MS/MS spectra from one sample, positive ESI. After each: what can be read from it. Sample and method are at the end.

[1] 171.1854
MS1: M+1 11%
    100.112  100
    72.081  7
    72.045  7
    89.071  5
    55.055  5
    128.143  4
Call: Likely formula C10H22N2 ([M+H]+, ion C10H23N2+). Retention 644 s. Energy setting: 40.
Assigned peaks: 55.055 C4H7+; 72.081 C4H10N+ (C6H13N lost); 100.112 C6H14N+ (C4H9N lost); 128.143 C8H18N+ (C2H5N lost)

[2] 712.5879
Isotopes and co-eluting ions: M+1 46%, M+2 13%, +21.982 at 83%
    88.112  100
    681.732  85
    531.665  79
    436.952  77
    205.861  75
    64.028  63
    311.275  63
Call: No annotation. Retention 644 s. Energy setting: 40.

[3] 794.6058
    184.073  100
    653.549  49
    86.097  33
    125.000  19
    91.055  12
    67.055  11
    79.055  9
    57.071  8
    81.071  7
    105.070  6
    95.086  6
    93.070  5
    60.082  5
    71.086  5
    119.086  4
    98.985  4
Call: [M+H]+ of PC O-38:5, C46H84NO7P. Retention 644 s. Energy setting: 40.
Assigned peaks: 57.071 C4H9+; 60.082 C3H10N+; 67.055 C5H7+; 71.086 C5H11+; 79.055 C6H7+; 81.071 C6H9+; 86.097 C5H12N+; 91.055 C7H7+; 93.070 C7H9+; 95.086 C7H11+; 98.985 H4O4P+; 105.070 C8H9+; 119.086 C9H11+; 125.000 C2H6O4P+; 184.073 C5H15NO4P+

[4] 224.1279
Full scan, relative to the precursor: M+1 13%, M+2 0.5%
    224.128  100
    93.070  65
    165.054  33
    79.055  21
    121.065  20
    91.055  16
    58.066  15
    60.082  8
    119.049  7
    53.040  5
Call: Ion formula C12H18NO3+; adduct and structure open. Retention 646 s. Energy setting: 40.
Assigned peaks: 53.040 C4H5+; 58.066 C3H8N+; 60.082 C3H10N+; 79.055 C6H7+; 91.055 C7H7+; 93.070 C7H9+; 119.049 C8H7O+; 121.065 C8H9O+; 165.054 C9H9O3+ (C3H9N lost); 224.128 C12H18NO3+ precursor
Chance of each structure for C12H18NO3 [M]+: tyrosine betaine, C[N+](C)(C)C(Cc1ccc(O)cc1)C(=O)O (0.10); C[N+](C)(C)CC(OC(=O)O)c1ccccc1 (in silico) (0.05); something else (0.85)

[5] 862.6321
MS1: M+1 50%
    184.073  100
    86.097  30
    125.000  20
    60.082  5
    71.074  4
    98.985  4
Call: Fragments are those of a phosphatidylcholine. Mass fits PC 42:6, C50H88NO8P, as [M+H]+. Sum composition; the individual chains are not resolved. Retention 646 s. Energy setting: 40.
Assigned peaks: 60.082 C3H10N+; 86.097 C5H12N+; 98.985 H4O4P+; 125.000 C2H6O4P+; 184.073 C5H15NO4P+

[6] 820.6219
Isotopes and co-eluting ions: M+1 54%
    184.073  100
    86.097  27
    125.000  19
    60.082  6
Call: Level 3: PC O-40:6 | C48H86NO7P | [M+H]+. Retention 647 s. Energy setting: 40.
Assigned peaks: 60.082 C3H10N+; 86.097 C5H12N+; 125.000 C2H6O4P+; 184.073 C5H15NO4P+

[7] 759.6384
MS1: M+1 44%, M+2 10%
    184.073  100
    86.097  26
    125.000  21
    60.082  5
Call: Level 3: SM 38:1;O2 | C43H87N2O6P | [M+H]+. Retention 647 s. Energy setting: 40.
Assigned peaks: 60.082 C3H10N+; 86.097 C5H12N+; 125.000 C2H6O4P+; 184.073 C5H15NO4P+

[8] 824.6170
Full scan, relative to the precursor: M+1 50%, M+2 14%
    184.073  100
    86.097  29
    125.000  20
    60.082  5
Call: Ion formula C47H87NO8P+; adduct and structure open. Likely class: Glycerophospholipids. Retention 648 s. Energy setting: 40.
Assigned peaks: 60.082 C3H10N+; 86.097 C5H12N+; 125.000 C2H6O4P+; 184.073 C5H15NO4P+

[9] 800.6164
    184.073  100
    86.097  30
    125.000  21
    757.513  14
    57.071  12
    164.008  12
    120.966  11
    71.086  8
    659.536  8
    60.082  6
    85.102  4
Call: Likely formula C45H87NO8P ([M]+, ion C45H87NO8P+). Likely class: Glycerophospholipids. Retention 648 s. Energy setting: 40.
Assigned peaks: 57.071 C4H9+; 60.082 C3H10N+; 71.086 C5H11+; 85.102 C6H13+; 86.097 C5H12N+; 125.000 C2H6O4P+; 184.073 C5H15NO4P+

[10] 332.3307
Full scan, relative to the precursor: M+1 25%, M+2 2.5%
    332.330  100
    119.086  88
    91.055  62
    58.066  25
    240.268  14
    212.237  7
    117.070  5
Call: Tentative composition C23H42N+. Retention 648 s. Energy setting: 40.
Assigned peaks: 58.066 C3H8N+; 91.055 C7H7+; 117.070 C9H9+; 119.086 C9H11+; 212.237 C14H30N+; 240.268 C16H34N+ (C7H8 lost); 332.330 C23H42N+ precursor
Chance of each structure for C23H42N [M]+: dodecyl-[(4-ethylphenyl)methyl]-dimethylazanium, CCCCCCCCCCCC[N+](C)(C)Cc1ccc(CC)cc1 (0.27); Benzyl-dimethyl-tetradecylammonium, CCCCCCCCCCCCCC[N+](C)(C)Cc1ccccc1 (0.08); dodecyl-dimethyl-(1-phenylpropan-2-yl)azanium, CCCCCCCCCCCC[N+](C)(C)C(C)Cc1ccccc1 (0.06); something else (0.59)

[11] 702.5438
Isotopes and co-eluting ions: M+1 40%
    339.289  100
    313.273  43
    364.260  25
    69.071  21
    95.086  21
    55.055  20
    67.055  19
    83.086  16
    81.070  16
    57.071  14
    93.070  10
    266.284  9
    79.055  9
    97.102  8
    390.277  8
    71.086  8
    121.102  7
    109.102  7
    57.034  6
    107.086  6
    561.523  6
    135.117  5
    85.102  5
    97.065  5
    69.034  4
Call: [M+H]+ of PE O-34:2, C39H76NO7P. Retention 649 s. Energy setting: 40.
Assigned peaks: 55.055 C4H7+; 57.034 C3H5O+; 57.071 C4H9+; 67.055 C5H7+; 69.034 C4H5O+; 69.071 C5H9+; 71.086 C5H11+; 79.055 C6H7+; 81.070 C6H9+; 83.086 C6H11+; 85.102 C6H13+; 93.070 C7H9+; 95.086 C7H11+; 97.065 C6H9O+; 97.102 C7H13+; 107.086 C8H11+; 109.102 C8H13+; 121.102 C9H13+; 135.117 C10H15+; 266.284 C18H36N+; 339.289 C21H39O3+; 364.260 C18H39NO4P+; 390.277 C20H41NO4P+; 561.523 C37H69O3+

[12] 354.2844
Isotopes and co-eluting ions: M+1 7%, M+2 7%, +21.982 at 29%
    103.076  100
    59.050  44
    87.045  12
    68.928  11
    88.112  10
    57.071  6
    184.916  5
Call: Likely formula C17H36O6 ([M+NH4]+, ion C17H40NO6+). Likely class: Organooxygen compounds. Retention 652 s. Energy setting: 40.
Assigned peaks: 57.071 C4H9+; 59.050 C3H7O+; 87.045 C4H7O2+; 103.076 C5H11O2+
Chance of each structure for C17H36O6 [M+NH4]+: CCCCOCCOCCOCOCCOCCOCCCC (0.24); something else (0.76)

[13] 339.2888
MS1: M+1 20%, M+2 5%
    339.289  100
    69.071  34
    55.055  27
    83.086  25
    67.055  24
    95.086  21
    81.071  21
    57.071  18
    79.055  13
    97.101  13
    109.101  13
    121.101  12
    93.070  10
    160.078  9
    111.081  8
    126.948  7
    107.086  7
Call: Ion formula C21H39O3+; adduct and structure open. Likely class: Glycerolipids. Retention 652 s. Energy setting: 40.
Assigned peaks: 55.055 C4H7+; 57.071 C4H9+; 67.055 C5H7+; 69.071 C5H9+; 79.055 C6H7+; 81.071 C6H9+; 83.086 C6H11+; 93.070 C7H9+; 95.086 C7H11+; 97.101 C7H13+; 107.086 C8H11+; 109.101 C8H13+; 111.081 C7H11O+; 121.101 C9H13+; 339.289 C21H39O3+ precursor

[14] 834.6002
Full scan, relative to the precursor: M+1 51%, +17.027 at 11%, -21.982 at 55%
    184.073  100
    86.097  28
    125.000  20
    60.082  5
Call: phosphatidylcholine; PC 40:6; C48H84NO8P; [M+H]+. Retention 653 s. Energy setting: 40.
Assigned peaks: 60.082 C3H10N+; 86.097 C5H12N+; 125.000 C2H6O4P+; 184.073 C5H15NO4P+

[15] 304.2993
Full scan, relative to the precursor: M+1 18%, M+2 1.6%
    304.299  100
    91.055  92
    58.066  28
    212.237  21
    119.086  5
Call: Benzododecinium, CCCCCCCCCCCC[N+](C)(C)Cc1ccccc1 or a close isomer (C21H38N, [M]+). Likely class: Benzene and substituted derivatives. Retention 653 s. Energy setting: 40.
Assigned peaks: 58.066 C3H8N+; 91.055 C7H7+; 119.086 C9H11+; 212.237 C14H30N+ (C7H8 lost); 304.299 C21H38N+ precursor
Chance of each structure for C21H38N [M]+: Benzododecinium, CCCCCCCCCCCC[N+](C)(C)Cc1ccccc1 (0.96); something else (0.04)

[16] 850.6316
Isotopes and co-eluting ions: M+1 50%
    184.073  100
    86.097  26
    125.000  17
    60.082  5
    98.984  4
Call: Ion formula C49H89NO8P+; adduct and structure open. Likely class: Glycerophospholipids. Retention 653 s. Energy setting: 40.
Assigned peaks: 60.082 C3H10N+; 86.097 C5H12N+; 98.984 H4O4P+; 125.000 C2H6O4P+; 184.073 C5H15NO4P+

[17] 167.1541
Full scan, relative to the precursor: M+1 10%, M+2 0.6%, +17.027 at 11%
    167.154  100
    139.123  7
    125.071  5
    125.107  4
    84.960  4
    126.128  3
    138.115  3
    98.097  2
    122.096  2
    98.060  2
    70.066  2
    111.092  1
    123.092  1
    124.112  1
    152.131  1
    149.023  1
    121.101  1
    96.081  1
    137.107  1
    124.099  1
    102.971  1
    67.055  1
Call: Ion formula C10H19N2+; adduct and structure open. Retention 654 s. Energy setting: 40.
Assigned peaks: 67.055 C5H7+; 70.066 C4H8N+ (C6H11N lost); 96.081 C6H10N+ (C4H9N lost); 98.097 C6H12N+ (C4H7N lost); 111.092 C6H11N2+ (C4H8 lost); 121.101 C9H13+ (CH6N2 lost); 122.096 C8H12N+ (C2H7N lost); 123.092 C7H11N2+ (C3H8 lost); 124.112 C8H14N+ (C2H5N lost); 125.107 C7H13N2+ (C3H6 lost); 126.128 C8H16N+ (C2H3N lost); 137.107 C8H13N2+ (C2H6 lost); 139.123 C8H15N2+ (C2H4 lost); 167.154 C10H19N2+ precursor

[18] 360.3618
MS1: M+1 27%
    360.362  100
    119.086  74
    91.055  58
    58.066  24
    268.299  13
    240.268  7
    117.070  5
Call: Likely formula C25H46N ([M]+, ion C25H46N+). Likely class: Benzene and substituted derivatives. Retention 655 s. Energy setting: 40.
Assigned peaks: 58.066 C3H8N+; 91.055 C7H7+; 117.070 C9H9+; 119.086 C9H11+; 240.268 C16H34N+; 268.299 C18H38N+ (C7H8 lost); 360.362 C25H46N+ precursor
Chance of each structure for C25H46N [M]+: (4-ethylphenyl)methyl-dimethyl-tetradecylazanium, CCCCCCCCCCCCCC[N+](C)(C)Cc1ccc(CC)cc1 (0.49); Cetalkonium, CCCCCCCCCCCCCCCC[N+](C)(C)Cc1ccccc1 (0.13); something else (0.38)

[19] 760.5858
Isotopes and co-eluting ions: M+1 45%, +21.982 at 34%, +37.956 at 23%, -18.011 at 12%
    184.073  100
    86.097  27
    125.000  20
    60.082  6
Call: PC 34:1, C42H82NO8P, [M+H]+; phosphatidylcholine by its class-specific fragments. Retention 655 s. Energy setting: 40.
Assigned peaks: 60.082 C3H10N+; 86.097 C5H12N+; 125.000 C2H6O4P+; 184.073 C5H15NO4P+

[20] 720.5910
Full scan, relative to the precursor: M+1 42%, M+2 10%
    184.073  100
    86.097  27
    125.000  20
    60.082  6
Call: Lipid: PC O-32:0 (C40H82NO7P, [M+H]+). Sum composition; the individual chains are not resolved. Retention 656 s. Energy setting: 40.
Assigned peaks: 60.082 C3H10N+; 86.097 C5H12N+; 125.000 C2H6O4P+; 184.073 C5H15NO4P+

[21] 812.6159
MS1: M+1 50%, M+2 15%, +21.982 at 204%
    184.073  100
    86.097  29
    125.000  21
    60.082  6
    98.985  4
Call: [M+H]+ of PC 38:3, C46H86NO8P (rule-based lipid annotation). Retention 656 s. Energy setting: 40.
Assigned peaks: 60.082 C3H10N+; 86.097 C5H12N+; 98.985 H4O4P+; 125.000 C2H6O4P+; 184.073 C5H15NO4P+

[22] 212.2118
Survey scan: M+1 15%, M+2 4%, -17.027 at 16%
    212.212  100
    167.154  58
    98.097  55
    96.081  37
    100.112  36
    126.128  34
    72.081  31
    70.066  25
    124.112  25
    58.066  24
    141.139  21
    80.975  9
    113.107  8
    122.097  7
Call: Ion formula C12H26N3+; adduct and structure open. Another ion of the same compound would help confirm this. Retention 656 s. Energy setting: 40.
Assigned peaks: 58.066 C3H8N+; 70.066 C4H8N+; 72.081 C4H10N+; 96.081 C6H10N+; 98.097 C6H12N+; 100.112 C6H14N+; 113.107 C6H13N2+ (C6H13N lost); 124.112 C8H14N+ (C4H12N2 lost); 126.128 C8H16N+ (C4H10N2 lost); 141.139 C8H17N2+ (C4H9N lost); 167.154 C10H19N2+ (C2H7N lost); 212.212 C12H26N3+ precursor

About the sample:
Organism: Mus musculus
MS platform: Thermo Q Exactive Plus Orbitrap
Treatment: sham surgery (control)
Material: heart
Method: positive ion mode, reversed phase C18
Genotype: Fgf21 floxed control (wild type)
Time: 2 weeks post-surgery
Sample metadata: sample source: Heart
Title: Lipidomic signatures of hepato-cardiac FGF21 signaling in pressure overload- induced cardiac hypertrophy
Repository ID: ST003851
